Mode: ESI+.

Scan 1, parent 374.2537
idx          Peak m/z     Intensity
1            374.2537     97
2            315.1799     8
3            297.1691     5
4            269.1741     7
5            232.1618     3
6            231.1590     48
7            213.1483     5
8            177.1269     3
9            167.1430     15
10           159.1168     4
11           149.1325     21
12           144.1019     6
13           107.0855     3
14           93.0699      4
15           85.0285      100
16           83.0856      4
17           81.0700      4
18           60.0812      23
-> Fragments are those of a acylcarnitine. Mass fits CAR 12:1;O2, C19H35NO6, as [M+H]+. The places of the oxygens and of any double bond are not determined. Retention 4.0 min.
Peak assignments: 60.0812 C3H10N+; 81.0700 C6H9+; 85.0285 C4H5O2+; 144.1019 C7H14NO2+; 149.1325 C11H17+; 159.1168 C12H15+; 167.1430 C11H19O+; 213.1483 C12H21O3+; 231.1590 C12H23O4+; 269.1741 C15H25O4+; 297.1691 C16H25O5+ (loss of C3H11NO); 315.1799 C16H27O6+ (loss of C3H9N); 374.2537 C19H36NO6+ (precursor)

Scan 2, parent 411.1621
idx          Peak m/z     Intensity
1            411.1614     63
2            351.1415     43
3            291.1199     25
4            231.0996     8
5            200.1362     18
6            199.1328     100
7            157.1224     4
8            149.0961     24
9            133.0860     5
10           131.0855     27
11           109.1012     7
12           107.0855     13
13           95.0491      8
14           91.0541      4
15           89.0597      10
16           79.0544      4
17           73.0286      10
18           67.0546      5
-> Ion C18H28NaO9+, likely [M+Na]+ of C18H28O9; structure open. Retention 4.0 min.
Peak assignments: 67.0546 C5H7+; 73.0286 C3H5O2+; 89.0597 C4H9O2+; 95.0491 C6H7O+; 107.0855 C8H11+; 109.1012 C8H13+; 131.0855 C10H11+; 149.0961 C10H13O+; 157.1224 C9H17O2+; 199.1328 C11H19O3+; 231.0996 C12H16NaO3+; 291.1199 C14H20NaO5+; 351.1415 C16H24NaO7+ (loss of C2H4O2); 411.1614 C18H28NaO9+ (precursor)
Candidates for C18H28O9 [M+Na]+, with the chance of each: CC(=O)OCC(OC(C)=O)C1(C)CCC(C(C)(COC(C)=O)OC(C)=O)O1 0.09; CC(=O)OCC(C)C(OC(C)=O)C1OC(OC(C)=O)CC(OC(C)=O)C1C 0.03; other 0.88

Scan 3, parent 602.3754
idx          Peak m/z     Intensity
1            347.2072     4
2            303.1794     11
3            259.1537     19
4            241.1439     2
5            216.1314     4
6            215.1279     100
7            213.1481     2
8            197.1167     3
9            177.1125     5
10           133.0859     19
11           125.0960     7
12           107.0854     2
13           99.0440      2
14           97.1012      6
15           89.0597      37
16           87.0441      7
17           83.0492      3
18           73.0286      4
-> Ion C27H56NO13+, likely [M+NH4]+ of C27H52O13; structure open. Retention 4.1 min.
Peak assignments: 87.0441 C4H7O2+; 89.0597 C4H9O2+; 97.1012 C7H13+; 125.0960 C8H13O+; 177.1125 C8H17O4+; 215.1279 C11H19O4+; 259.1537 C13H23O5+; 303.1794 C15H27O6+
Candidates for C27H52O13 [M+NH4]+, with the chance of each: O=C(O)CCCCCCCC(=O)OCCOCCOCCOCCOCCOCCOCCOCCOCCO (in silico) 0.15; O=C(CCCCCCCC(=O)OCCOCCOCCOCCOCCO)OCCOCCOCCOCCO (in silico) 0.07; other 0.78

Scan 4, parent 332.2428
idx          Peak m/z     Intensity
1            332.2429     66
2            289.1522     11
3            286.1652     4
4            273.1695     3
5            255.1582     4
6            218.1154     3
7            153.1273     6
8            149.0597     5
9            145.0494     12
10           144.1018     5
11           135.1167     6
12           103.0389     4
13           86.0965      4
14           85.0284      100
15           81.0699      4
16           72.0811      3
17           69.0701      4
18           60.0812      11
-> acylcarnitine; CAR 10:0;O; C17H33NO5; [M+H]+. Retention 4.1 min.
Peak assignments: 60.0812 C3H10N+; 69.0701 C5H9+; 85.0284 C4H5O2+; 135.1167 C10H15+; 144.1018 C7H14NO2+; 145.0494 C6H9O4+; 149.0597 C9H9O2+; 153.1273 C10H17O+; 255.1582 C14H23O4+ (loss of C3H11NO); 332.2429 C17H34NO5+ (precursor)

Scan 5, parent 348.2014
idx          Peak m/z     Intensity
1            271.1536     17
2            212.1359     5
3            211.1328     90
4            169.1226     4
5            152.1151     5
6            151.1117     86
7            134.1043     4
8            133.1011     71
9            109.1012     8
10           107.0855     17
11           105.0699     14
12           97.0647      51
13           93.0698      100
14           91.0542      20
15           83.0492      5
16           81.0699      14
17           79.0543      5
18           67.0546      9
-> Ion C16H30NO7+, likely [M+NH4]+ of C16H26O7; structure open. Retention 4.1 min.
Peak assignments: 67.0546 C5H7+; 79.0543 C6H7+; 81.0699 C6H9+; 83.0492 C5H7O+; 91.0542 C7H7+; 93.0698 C7H9+; 97.0647 C6H9O+; 105.0699 C8H9+; 107.0855 C8H11+; 109.1012 C8H13+; 151.1117 C10H15O+; 169.1226 C10H17O2+; 211.1328 C12H19O3+; 271.1536 C14H23O5+ (loss of C2H7NO2)

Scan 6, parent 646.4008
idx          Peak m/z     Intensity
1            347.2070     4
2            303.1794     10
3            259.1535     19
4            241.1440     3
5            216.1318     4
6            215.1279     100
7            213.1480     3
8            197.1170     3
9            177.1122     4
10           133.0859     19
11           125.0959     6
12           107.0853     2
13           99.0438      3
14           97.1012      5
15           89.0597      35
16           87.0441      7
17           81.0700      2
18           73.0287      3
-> Ion C29H60NO14+, likely [M+NH4]+ of C29H56O14; structure open. Retention 4.1 min.
Peak assignments: 87.0441 C4H7O2+; 89.0597 C4H9O2+; 97.1012 C7H13+; 125.0959 C8H13O+; 177.1122 C8H17O4+; 215.1279 C11H19O4+; 259.1535 C13H23O5+; 303.1794 C15H27O6+; 347.2070 C17H31O7+
Candidates for C29H56O14 [M+NH4]+, with the chance of each: O=C(O)CCCCCCCC(=O)OCCOCCOCCOCCOCCOCCOCCOCCOCCOCCO (in silico) 0.16; other 0.84

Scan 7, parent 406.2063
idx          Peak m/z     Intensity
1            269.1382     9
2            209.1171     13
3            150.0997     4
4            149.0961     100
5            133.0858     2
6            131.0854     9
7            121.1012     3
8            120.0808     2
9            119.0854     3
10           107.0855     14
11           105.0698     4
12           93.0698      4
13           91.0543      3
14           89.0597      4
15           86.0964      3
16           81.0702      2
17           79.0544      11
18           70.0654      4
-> Ion C18H32NO9+, likely [M+NH4]+ of C18H28O9; structure open. Retention 4.1 min.
Peak assignments: 79.0544 C6H7+; 93.0698 C7H9+; 105.0698 C8H9+; 107.0855 C8H11+; 131.0854 C10H11+; 149.0961 C10H13O+; 209.1171 C12H17O3+; 269.1382 C14H21O5+
Candidates for C18H28O9 [M+NH4]+, with the chance of each: CC(=O)OCC(OC(C)=O)C1(C)CCC(C(C)(COC(C)=O)OC(C)=O)O1 0.11; other 0.89

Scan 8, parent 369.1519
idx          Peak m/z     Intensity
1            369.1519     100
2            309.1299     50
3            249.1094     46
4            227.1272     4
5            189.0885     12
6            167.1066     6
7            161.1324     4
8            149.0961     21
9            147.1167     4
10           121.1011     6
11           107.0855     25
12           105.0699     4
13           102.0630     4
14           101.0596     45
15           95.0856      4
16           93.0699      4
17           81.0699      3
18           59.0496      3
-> Ion C16H26NaO8+, likely [M+Na]+ of C16H26O8; structure open. Retention 4.2 min.
Peak assignments: 59.0496 C3H7O+; 81.0699 C6H9+; 93.0699 C7H9+; 95.0856 C7H11+; 101.0596 C5H9O2+; 105.0699 C8H9+; 107.0855 C8H11+; 121.1011 C9H13+; 147.1167 C11H15+; 149.0961 C10H13O+; 161.1324 C12H17+; 167.1066 C10H15O2+; 189.0885 C10H14NaO2+; 227.1272 C12H19O4+; 249.1094 C12H18NaO4+; 309.1299 C14H22NaO6+ (loss of C2H4O2); 369.1519 C16H26NaO8+ (precursor)

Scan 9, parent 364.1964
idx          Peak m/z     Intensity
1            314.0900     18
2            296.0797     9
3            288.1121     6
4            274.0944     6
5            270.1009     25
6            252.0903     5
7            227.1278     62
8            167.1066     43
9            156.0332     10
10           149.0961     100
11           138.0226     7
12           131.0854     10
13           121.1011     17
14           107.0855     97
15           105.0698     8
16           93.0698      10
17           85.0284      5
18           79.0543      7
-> Ion C16H30NO8+, likely [M+NH4]+ of C16H26O8; structure open. Class: Carboxylic acids and derivatives. Retention 4.2 min.
Peak assignments: 79.0543 C6H7+; 85.0284 C4H5O2+; 93.0698 C7H9+; 105.0698 C8H9+; 107.0855 C8H11+; 121.1011 C9H13+; 131.0854 C10H11+; 149.0961 C10H13O+; 167.1066 C10H15O2+; 227.1278 C12H19O4+

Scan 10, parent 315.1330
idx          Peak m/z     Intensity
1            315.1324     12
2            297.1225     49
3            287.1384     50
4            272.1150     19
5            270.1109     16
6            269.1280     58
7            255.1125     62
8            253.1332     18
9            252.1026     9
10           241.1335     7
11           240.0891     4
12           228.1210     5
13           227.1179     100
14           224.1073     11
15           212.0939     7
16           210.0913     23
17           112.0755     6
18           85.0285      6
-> Ion C17H19N2O4+, likely [M+H]+ of C17H18N2O4; structure open. Class: Tetrapyrroles and derivatives. Retention 4.2 min.
Peak assignments: 85.0285 C4H5O2+; 112.0755 C6H10NO+; 210.0913 C14H12NO+; 224.1073 C15H14NO+ (loss of C2H5NO3); 227.1179 C14H15N2O+ (loss of C3H4O3); 241.1335 C15H17N2O+ (loss of C2H2O3); 252.1026 C16H14NO2+ (loss of CH5NO2); 253.1332 C16H17N2O+ (loss of CH2O3); 255.1125 C15H15N2O2+ (loss of C2H4O2); 269.1280 C16H17N2O2+ (loss of CH2O2); 272.1150 C15H16N2O3+•; 287.1384 C16H19N2O3+ (loss of CO); 297.1225 C17H17N2O3+ (loss of H2O); 315.1324 C17H19N2O4+ (precursor)
Candidates for C17H18N2O4 [M+H]+, with the chance of each: C=CC1=C(C)C(=O)NC1=Cc1[nH]c(C=O)c(CCC(=O)O)c1C 0.18; C=CC1=C(C)C(=Cc2[nH]c(C=O)c(CCC(=O)O)c2C)NC1=O 0.09; other 0.73

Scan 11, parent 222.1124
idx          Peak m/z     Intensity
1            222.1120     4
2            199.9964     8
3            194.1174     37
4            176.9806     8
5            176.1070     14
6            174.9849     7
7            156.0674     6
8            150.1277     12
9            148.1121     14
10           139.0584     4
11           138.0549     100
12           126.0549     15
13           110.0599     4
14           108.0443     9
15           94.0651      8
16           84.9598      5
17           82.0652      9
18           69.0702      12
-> The ion is C12H16NO3+. Retention 4.2 min.
Peak assignments: 69.0702 C5H9+; 82.0652 C5H8N+; 94.0651 C6H8N+; 108.0443 C6H6NO+; 126.0549 C6H8NO2+ (loss of C6H8O); 138.0549 C7H8NO2+ (loss of C5H8O); 148.1121 C10H14N+ (loss of C2H2O3); 150.1277 C10H16N+ (loss of C2O3); 176.1070 C11H14NO+ (loss of CH2O2); 194.1174 C11H16NO2+ (loss of CO); 222.1120 C12H16NO3+ (precursor)

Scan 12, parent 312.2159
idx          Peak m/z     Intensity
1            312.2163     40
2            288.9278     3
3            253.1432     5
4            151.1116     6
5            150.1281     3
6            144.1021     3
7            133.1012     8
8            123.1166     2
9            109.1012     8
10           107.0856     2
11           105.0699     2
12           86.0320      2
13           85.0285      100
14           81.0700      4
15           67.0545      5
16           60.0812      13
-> acylcarnitine; CAR 10:2; C17H29NO4; [M+H]+. Retention 4.2 min.
Peak assignments: 60.0812 C3H10N+; 67.0545 C5H7+; 85.0285 C4H5O2+; 109.1012 C8H13+; 151.1116 C10H15O+; 253.1432 C14H21O4+ (loss of C3H9N); 312.2163 C17H30NO4+ (precursor)

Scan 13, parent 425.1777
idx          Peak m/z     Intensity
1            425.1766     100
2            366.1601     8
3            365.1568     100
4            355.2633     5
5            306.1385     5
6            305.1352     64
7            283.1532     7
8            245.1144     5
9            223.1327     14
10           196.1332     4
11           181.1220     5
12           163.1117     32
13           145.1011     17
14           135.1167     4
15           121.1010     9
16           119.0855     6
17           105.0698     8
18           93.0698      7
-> Ion C19H30NaO9+, likely [M+Na]+ of C19H30O9; structure open. Retention 4.3 min.
Peak assignments: 93.0698 C7H9+; 105.0698 C8H9+; 119.0855 C9H11+; 121.1010 C9H13+; 135.1167 C10H15+; 145.1011 C11H13+; 163.1117 C11H15O+; 181.1220 C11H17O2+; 223.1327 C13H19O3+; 245.1144 C13H18NaO3+; 283.1532 C15H23O5+; 305.1352 C15H22NaO5+; 365.1568 C17H26NaO7+ (loss of C2H4O2); 425.1766 C19H30NaO9+ (precursor)
Candidates for C19H30O9 [M+Na]+, with the chance of each: CCC(OC(C)=O)C(C)C1OC(OC(C)=O)(C(=O)OC)CC(OC(C)=O)C1C 0.07; CC(=O)OCC(OC(C)=O)C(OC(C)=O)C1OC(C)(C)CC(OC(C)=O)C1C 0.05; CCC(OC(C)=O)C(OC(C)=O)C1OC(C)(C(=O)OC)CC(OC(C)=O)C1C 0.04; CCC(OC(C)=O)C(OC(C)=O)C1OC(OC(C)=O)(C(=O)OC)CC(C)C1C 0.04; other 0.80

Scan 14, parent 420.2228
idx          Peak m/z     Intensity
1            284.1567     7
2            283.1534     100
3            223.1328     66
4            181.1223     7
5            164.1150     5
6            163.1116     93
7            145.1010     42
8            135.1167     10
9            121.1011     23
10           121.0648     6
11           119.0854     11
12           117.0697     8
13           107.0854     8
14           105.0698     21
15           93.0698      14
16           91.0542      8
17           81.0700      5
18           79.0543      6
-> Ion C19H34NO9+, likely [M+NH4]+ of C19H30O9; structure open. Retention 4.3 min.
Peak assignments: 79.0543 C6H7+; 81.0700 C6H9+; 91.0542 C7H7+; 93.0698 C7H9+; 105.0698 C8H9+; 107.0854 C8H11+; 117.0697 C9H9+; 119.0854 C9H11+; 121.0648 C8H9O+; 121.1011 C9H13+; 135.1167 C10H15+; 145.1010 C11H13+; 163.1116 C11H15O+; 181.1223 C11H17O2+; 223.1328 C13H19O3+; 283.1534 C15H23O5+
Candidates for C19H30O9 [M+NH4]+, with the chance of each: CC(=O)OCC(OC(C)=O)C(OC(C)=O)C1OC(C)(C)CC(OC(C)=O)C1C 0.07; CCC(OC(C)=O)C(C)C1OC(OC(C)=O)(C(=O)OC)CC(OC(C)=O)C1C 0.03; other 0.90

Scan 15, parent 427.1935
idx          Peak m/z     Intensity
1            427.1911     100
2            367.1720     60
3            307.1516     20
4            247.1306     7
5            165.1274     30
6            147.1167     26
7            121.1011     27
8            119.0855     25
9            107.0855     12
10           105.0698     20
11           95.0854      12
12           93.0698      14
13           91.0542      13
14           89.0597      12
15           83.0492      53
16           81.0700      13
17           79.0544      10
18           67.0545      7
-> Ion C19H32NaO9+, likely [M+Na]+ of C19H32O9; structure open. Class: Carboxylic acids and derivatives. Retention 4.3 min.
Peak assignments: 67.0545 C5H7+; 79.0544 C6H7+; 81.0700 C6H9+; 83.0492 C5H7O+; 89.0597 C4H9O2+; 91.0542 C7H7+; 93.0698 C7H9+; 95.0854 C7H11+; 105.0698 C8H9+; 107.0855 C8H11+; 119.0855 C9H11+; 121.1011 C9H13+; 147.1167 C11H15+; 165.1274 C11H17O+; 247.1306 C13H20NaO3+; 307.1516 C15H24NaO5+; 367.1720 C17H28NaO7+ (loss of C2H4O2); 427.1911 C19H32NaO9+ (precursor)

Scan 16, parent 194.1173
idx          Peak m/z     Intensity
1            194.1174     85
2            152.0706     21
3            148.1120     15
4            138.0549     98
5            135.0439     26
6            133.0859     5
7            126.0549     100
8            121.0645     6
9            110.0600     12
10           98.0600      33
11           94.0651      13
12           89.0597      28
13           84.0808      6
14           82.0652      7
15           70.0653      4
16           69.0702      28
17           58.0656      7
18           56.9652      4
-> The ion is C11H16NO2+. Retention 4.3 min.
Peak assignments: 58.0656 C3H8N+; 69.0702 C5H9+; 70.0653 C4H8N+; 82.0652 C5H8N+; 84.0808 C5H10N+; 94.0651 C6H8N+; 98.0600 C5H8NO+ (loss of C6H8O); 110.0600 C6H8NO+ (loss of C5H8O); 121.0645 C8H9O+ (loss of C3H7NO); 126.0549 C6H8NO2+ (loss of C5H8); 135.0439 C8H7O2+ (loss of C3H9N); 138.0549 C7H8NO2+ (loss of C4H8); 148.1120 C10H14N+ (loss of CH2O2); 152.0706 C8H10NO2+ (loss of C3H6); 194.1174 C11H16NO2+ (precursor)

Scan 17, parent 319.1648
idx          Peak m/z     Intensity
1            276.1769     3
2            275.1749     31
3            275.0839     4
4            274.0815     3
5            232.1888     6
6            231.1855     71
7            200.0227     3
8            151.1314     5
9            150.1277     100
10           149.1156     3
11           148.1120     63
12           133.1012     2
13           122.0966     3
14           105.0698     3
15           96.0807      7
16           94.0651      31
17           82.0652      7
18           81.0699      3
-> Ion C17H23N2O4+, likely [M+H]+ of C17H22N2O4; structure open. Retention 4.3 min.
Peak assignments: 82.0652 C5H8N+; 94.0651 C6H8N+; 96.0807 C6H10N+; 148.1120 C10H14N+; 150.1277 C10H16N+; 231.1855 C15H23N2+ (loss of C2O4); 275.1749 C16H23N2O2+ (loss of CO2)

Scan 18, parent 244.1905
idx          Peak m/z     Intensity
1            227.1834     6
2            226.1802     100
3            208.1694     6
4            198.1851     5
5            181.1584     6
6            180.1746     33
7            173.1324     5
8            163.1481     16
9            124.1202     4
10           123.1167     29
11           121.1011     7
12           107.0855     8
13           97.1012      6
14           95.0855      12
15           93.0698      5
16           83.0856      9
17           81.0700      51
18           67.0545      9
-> Ion C13H26NO3+, likely [M+H]+ of C13H25NO3; structure open. Class: Fatty Acyls. Retention 4.3 min.
Peak assignments: 67.0545 C5H7+; 81.0700 C6H9+; 83.0856 C6H11+; 93.0698 C7H9+; 95.0855 C7H11+; 97.1012 C7H13+; 107.0855 C8H11+; 121.1011 C9H13+; 123.1167 C9H15+; 163.1481 C12H19+ (loss of CH7NO3); 173.1324 C13H17+ (loss of H9NO3); 180.1746 C12H22N+ (loss of CH2O2 + H2O); 181.1584 C12H21O+ (loss of CH5NO2); 198.1851 C12H24NO+ (loss of CH2O2); 208.1694 C13H22NO+ (loss of 2 H2O); 226.1802 C13H24NO2+ (loss of H2O)
Candidates for C13H25NO3 [M+H]+, with the chance of each: 13-amino-13-oxotridecanoic acid, NC(=O)CCCCCCCCCCCC(=O)O (in silico) 0.21; other 0.79

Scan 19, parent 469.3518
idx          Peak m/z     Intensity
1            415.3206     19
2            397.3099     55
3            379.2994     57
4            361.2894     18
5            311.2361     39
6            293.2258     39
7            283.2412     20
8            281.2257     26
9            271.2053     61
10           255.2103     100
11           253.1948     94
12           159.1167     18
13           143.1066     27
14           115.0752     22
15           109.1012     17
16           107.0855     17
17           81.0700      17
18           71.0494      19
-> Ion C27H49O6+, likely [M+H]+ of C27H48O6; structure open. Class: Steroids and steroid derivatives. Retention 4.3 min.
Peak assignments: 71.0494 C4H7O+; 81.0700 C6H9+; 107.0855 C8H11+; 109.1012 C8H13+; 115.0752 C6H11O2+; 143.1066 C8H15O2+; 159.1167 C12H15+; 253.1948 C19H25+; 255.2103 C19H27+; 379.2994 C27H39O+ (loss of H10O5); 397.3099 C27H41O2+ (loss of H8O4); 415.3206 C27H43O3+ (loss of 3 H2O)

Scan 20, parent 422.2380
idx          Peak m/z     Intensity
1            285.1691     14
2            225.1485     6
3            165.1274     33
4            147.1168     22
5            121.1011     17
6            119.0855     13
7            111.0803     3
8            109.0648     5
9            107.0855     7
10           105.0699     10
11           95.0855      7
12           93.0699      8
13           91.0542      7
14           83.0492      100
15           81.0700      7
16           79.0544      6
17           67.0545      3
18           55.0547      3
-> Ion C19H36NO9+, likely [M+NH4]+ of C19H32O9; structure open. Class: Carboxylic acids and derivatives. Retention 4.3 min.
Peak assignments: 79.0544 C6H7+; 81.0700 C6H9+; 83.0492 C5H7O+; 91.0542 C7H7+; 93.0699 C7H9+; 95.0855 C7H11+; 105.0699 C8H9+; 107.0855 C8H11+; 109.0648 C7H9O+; 119.0855 C9H11+; 121.1011 C9H13+; 147.1168 C11H15+; 165.1274 C11H17O+; 225.1485 C13H21O3+; 285.1691 C15H25O5+

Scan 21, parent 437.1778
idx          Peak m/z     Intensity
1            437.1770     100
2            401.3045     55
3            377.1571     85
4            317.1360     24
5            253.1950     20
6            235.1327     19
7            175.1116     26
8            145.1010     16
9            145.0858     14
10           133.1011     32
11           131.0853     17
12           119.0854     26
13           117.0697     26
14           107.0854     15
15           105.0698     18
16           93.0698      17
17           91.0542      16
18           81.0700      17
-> Ion C20H30NaO9+, likely [M+Na]+ of C20H30O9; structure open. Retention 4.4 min.
Peak assignments: 81.0700 C6H9+; 91.0542 C7H7+; 93.0698 C7H9+; 105.0698 C8H9+; 107.0854 C8H11+; 117.0697 C9H9+; 119.0854 C9H11+; 131.0853 C10H11+; 145.0858 C7H13O3+; 145.1010 C11H13+; 175.1116 C12H15O+; 235.1327 C14H19O3+; 317.1360 C16H22NaO5+; 377.1571 C18H26NaO7+ (loss of C2H4O2); 437.1770 C20H30NaO9+ (precursor)

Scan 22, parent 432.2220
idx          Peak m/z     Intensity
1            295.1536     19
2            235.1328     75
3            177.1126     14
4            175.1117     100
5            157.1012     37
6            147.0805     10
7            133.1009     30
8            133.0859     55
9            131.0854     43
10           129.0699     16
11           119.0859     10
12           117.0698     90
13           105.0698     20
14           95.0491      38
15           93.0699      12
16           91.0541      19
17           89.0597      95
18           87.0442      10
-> Ion C20H34NO9+, likely [M+NH4]+ of C20H30O9; structure open. Retention 4.4 min.
Peak assignments: 87.0442 C4H7O2+; 89.0597 C4H9O2+; 91.0541 C7H7+; 93.0699 C7H9+; 95.0491 C6H7O+; 105.0698 C8H9+; 117.0698 C9H9+; 119.0859 C9H11+; 129.0699 C10H9+; 131.0854 C10H11+; 147.0805 C10H11O+; 157.1012 C12H13+; 175.1117 C12H15O+; 177.1126 C8H17O4+; 235.1328 C14H19O3+; 295.1536 C16H23O5+

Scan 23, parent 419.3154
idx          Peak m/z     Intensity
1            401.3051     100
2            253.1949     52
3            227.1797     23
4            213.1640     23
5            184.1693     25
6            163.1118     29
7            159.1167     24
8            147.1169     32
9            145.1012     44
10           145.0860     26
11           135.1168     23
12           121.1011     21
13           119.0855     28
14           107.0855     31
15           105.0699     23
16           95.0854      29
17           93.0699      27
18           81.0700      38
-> The ion is C26H43O4+. Class: Steroids and steroid derivatives. Retention 4.4 min.
Peak assignments: 81.0700 C6H9+; 93.0699 C7H9+; 95.0854 C7H11+; 105.0699 C8H9+; 107.0855 C8H11+; 119.0855 C9H11+; 121.1011 C9H13+; 135.1168 C10H15+; 145.0860 C7H13O3+; 145.1012 C11H13+; 147.1169 C11H15+; 159.1167 C12H15+; 163.1118 C11H15O+; 213.1640 C16H21+; 227.1797 C17H23+; 401.3051 C26H41O3+ (loss of H2O)

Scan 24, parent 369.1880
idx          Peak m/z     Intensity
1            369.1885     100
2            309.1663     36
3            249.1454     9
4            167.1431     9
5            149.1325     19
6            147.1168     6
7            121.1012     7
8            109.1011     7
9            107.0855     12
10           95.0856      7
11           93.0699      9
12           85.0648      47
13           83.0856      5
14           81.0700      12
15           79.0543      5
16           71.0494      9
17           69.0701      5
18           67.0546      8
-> Ion C17H30NaO7+, likely [M+Na]+ of C17H30O7; structure open. Retention 4.4 min.
Peak assignments: 67.0546 C5H7+; 69.0701 C5H9+; 71.0494 C4H7O+; 79.0543 C6H7+; 81.0700 C6H9+; 83.0856 C6H11+; 85.0648 C5H9O+; 93.0699 C7H9+; 95.0856 C7H11+; 107.0855 C8H11+; 109.1011 C8H13+; 121.1012 C9H13+; 147.1168 C11H15+; 149.1325 C11H17+; 167.1431 C11H19O+; 249.1454 C13H22NaO3+; 309.1663 C15H26NaO5+ (loss of C2H4O2); 369.1885 C17H30NaO7+ (precursor)

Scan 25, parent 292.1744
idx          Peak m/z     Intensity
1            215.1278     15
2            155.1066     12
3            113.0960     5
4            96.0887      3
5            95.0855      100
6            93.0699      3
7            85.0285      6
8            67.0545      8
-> Ion C13H26NO6+, likely [M+NH4]+ of C13H22O6; structure open. Class: Carboxylic acids and derivatives. Retention 4.5 min.
Peak assignments: 67.0545 C5H7+; 85.0285 C4H5O2+; 95.0855 C7H11+; 113.0960 C7H13O+; 155.1066 C9H15O2+; 215.1278 C11H19O4+ (loss of C2H7NO2)

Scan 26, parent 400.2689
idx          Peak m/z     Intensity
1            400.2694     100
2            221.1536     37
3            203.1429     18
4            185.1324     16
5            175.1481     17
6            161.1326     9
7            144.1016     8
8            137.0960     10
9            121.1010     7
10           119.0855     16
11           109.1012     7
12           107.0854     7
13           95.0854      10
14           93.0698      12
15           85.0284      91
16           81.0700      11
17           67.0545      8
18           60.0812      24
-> acylcarnitine; CAR 14:2;O2; C21H37NO6; [M+H]+. Retention 4.5 min.
Peak assignments: 60.0812 C3H10N+; 67.0545 C5H7+; 81.0700 C6H9+; 85.0284 C4H5O2+; 93.0698 C7H9+; 95.0854 C7H11+; 107.0854 C8H11+; 109.1012 C8H13+; 119.0855 C9H11+; 121.1010 C9H13+; 137.0960 C9H13O+; 144.1016 C7H14NO2+; 161.1326 C12H17+; 175.1481 C13H19+; 185.1324 C14H17+; 203.1429 C14H19O+; 221.1536 C14H21O2+; 400.2694 C21H38NO6+ (precursor)

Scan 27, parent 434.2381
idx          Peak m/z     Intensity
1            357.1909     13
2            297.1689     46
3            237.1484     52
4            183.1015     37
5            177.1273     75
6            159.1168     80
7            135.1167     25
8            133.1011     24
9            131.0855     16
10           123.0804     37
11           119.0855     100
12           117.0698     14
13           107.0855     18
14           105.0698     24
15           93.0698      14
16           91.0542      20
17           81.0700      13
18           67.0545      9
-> Ion C20H36NO9+, likely [M+NH4]+ of C20H32O9; structure open. Retention 4.5 min.
Peak assignments: 67.0545 C5H7+; 81.0700 C6H9+; 91.0542 C7H7+; 93.0698 C7H9+; 105.0698 C8H9+; 107.0855 C8H11+; 117.0698 C9H9+; 119.0855 C9H11+; 123.0804 C8H11O+; 131.0855 C10H11+; 135.1167 C10H15+; 159.1168 C12H15+; 177.1273 C12H17O+; 183.1015 C10H15O3+; 237.1484 C14H21O3+; 297.1689 C16H25O5+; 357.1909 C18H29O7+ (loss of C2H7NO2)

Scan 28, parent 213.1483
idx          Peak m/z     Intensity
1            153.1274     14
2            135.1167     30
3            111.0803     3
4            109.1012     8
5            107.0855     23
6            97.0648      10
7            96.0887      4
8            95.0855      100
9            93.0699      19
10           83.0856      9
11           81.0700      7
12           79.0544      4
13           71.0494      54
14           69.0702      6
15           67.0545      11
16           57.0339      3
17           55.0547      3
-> The ion is C12H21O3+. Retention 4.5 min.
Peak assignments: 67.0545 C5H7+; 69.0702 C5H9+; 71.0494 C4H7O+; 81.0700 C6H9+; 83.0856 C6H11+; 93.0699 C7H9+; 95.0855 C7H11+; 97.0648 C6H9O+; 107.0855 C8H11+; 109.1012 C8H13+; 135.1167 C10H15+ (loss of C2H6O3); 153.1274 C10H17O+ (loss of C2H4O2)

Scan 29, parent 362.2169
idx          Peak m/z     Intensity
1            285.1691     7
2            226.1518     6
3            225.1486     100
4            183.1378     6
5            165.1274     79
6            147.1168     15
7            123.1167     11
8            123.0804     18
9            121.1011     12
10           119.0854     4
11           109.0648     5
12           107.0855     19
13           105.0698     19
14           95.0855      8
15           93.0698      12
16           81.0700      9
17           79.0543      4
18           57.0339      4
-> Ion C17H32NO7+, likely [M+NH4]+ of C17H28O7; structure open. Retention 4.6 min.
Peak assignments: 57.0339 C3H5O+; 79.0543 C6H7+; 81.0700 C6H9+; 93.0698 C7H9+; 95.0855 C7H11+; 105.0698 C8H9+; 107.0855 C8H11+; 109.0648 C7H9O+; 119.0854 C9H11+; 121.1011 C9H13+; 123.0804 C8H11O+; 123.1167 C9H15+; 147.1168 C11H15+; 165.1274 C11H17O+; 183.1378 C11H19O2+; 225.1486 C13H21O3+; 285.1691 C15H25O5+ (loss of C2H7NO2)

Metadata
Sample origin: Homo sapiens
Mass spectrometer: Q Exactive
Study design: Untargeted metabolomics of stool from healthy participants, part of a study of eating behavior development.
Method: C18 RP-UHPLC, Q Exactive, positive mode
Clinical group: healthy
Extract: ethanol-water (9:1)
Material: stool
Data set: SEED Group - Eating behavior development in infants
Keywords: Metabolomics
